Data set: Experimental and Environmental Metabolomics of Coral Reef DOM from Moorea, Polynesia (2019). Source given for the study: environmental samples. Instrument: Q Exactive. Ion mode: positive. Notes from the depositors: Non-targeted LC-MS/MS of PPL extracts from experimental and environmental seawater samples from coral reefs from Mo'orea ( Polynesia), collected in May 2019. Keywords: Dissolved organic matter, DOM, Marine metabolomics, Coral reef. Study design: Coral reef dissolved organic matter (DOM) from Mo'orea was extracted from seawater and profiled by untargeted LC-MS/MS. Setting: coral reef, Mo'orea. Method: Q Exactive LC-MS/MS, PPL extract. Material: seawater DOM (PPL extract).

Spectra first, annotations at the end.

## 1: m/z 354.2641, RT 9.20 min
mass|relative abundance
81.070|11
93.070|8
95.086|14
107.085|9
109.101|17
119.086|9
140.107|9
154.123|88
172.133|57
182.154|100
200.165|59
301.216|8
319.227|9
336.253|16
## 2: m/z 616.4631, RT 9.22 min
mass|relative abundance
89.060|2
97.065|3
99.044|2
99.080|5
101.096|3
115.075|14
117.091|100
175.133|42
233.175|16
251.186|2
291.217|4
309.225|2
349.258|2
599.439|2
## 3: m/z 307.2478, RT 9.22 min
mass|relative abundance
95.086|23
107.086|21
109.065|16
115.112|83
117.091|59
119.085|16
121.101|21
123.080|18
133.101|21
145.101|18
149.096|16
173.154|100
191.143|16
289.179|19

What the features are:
1 (354.2641): Ion formula C20H36NO4+; adduct and structure open.
Peak assignments: 81.070: C6H9+ | 93.070: C7H9+ | 95.086: C7H11+ | 107.085: C8H11+ | 109.101: C8H13+ | 119.086: C9H11+ | 140.107: C8H14NO+ | 154.123: C9H16NO+ | 172.133: C9H18NO2+ (loss of C11H18O2) | 182.154: C11H20NO+ (loss of C9H16O3) | 200.165: C11H22NO2+ (loss of C9H14O2) | 301.216: C20H29O2+ (loss of 2 H2O + NH3) | 319.227: C20H31O3+ (loss of H2O + NH3) | 336.253: C20H34NO3+ (loss of H2O)
2 (616.4631): PPG (10), CC(O)COC(C)COC(C)COC(C)COC(C)COC(C)COC(C)COC(C)COC(C)COC(C)CO or a close isomer (C30H62O11, [M+NH4]+).
Peak assignments: 99.080: C6H11O+ | 115.075: C6H11O2+ | 117.091: C6H13O2+ | 175.133: C9H19O3+ | 233.175: C12H25O4+
Structure candidates for C30H62O11 [M+NH4]+, most likely first: PPG (10), CC(O)COC(C)COC(C)COC(C)COC(C)COC(C)COC(C)COC(C)COC(C)COC(C)CO 0.48 | CC(O)COC(C)COC(C)COC(C)COC(C)COCC(C)OCC(C)OCC(C)OCC(C)OCC(C)O 0.10 | none of these 0.42
3 (307.2478): C16H35O5+; most likely C16H34O5 as [M+H]+. No structure assigned.
Peak assignments: 95.086: C7H11+ | 107.086: C8H11+ | 109.065: C7H9O+ (loss of C9H26O4) | 115.112: C7H15O+ (loss of C9H20O4) | 117.091: C6H13O2+ (loss of C10H22O3) | 119.085: C9H11+ (loss of C7H24O5) | 121.101: C9H13+ (loss of C7H22O5) | 123.080: C8H11O+ (loss of C8H24O4) | 133.101: C10H13+ (loss of C6H22O5) | 145.101: C11H13+ (loss of C5H22O5) | 149.096: C10H13O+ (loss of C6H22O4) | 173.154: C10H21O2+ (loss of C6H14O3) | 191.143: C13H19O+ (loss of C3H16O4)
Structure candidates for C16H34O5 [M+H]+, most likely first: CCCCOCC(C)OCC(C)OCC(C)OCC(C)O 0.10 | 2-[2-[2-(2-butoxypropoxy)propoxy]propoxy]propan-1-ol, CCCCOC(C)COC(C)COC(C)COC(C)CO 0.04 | none of these 0.86
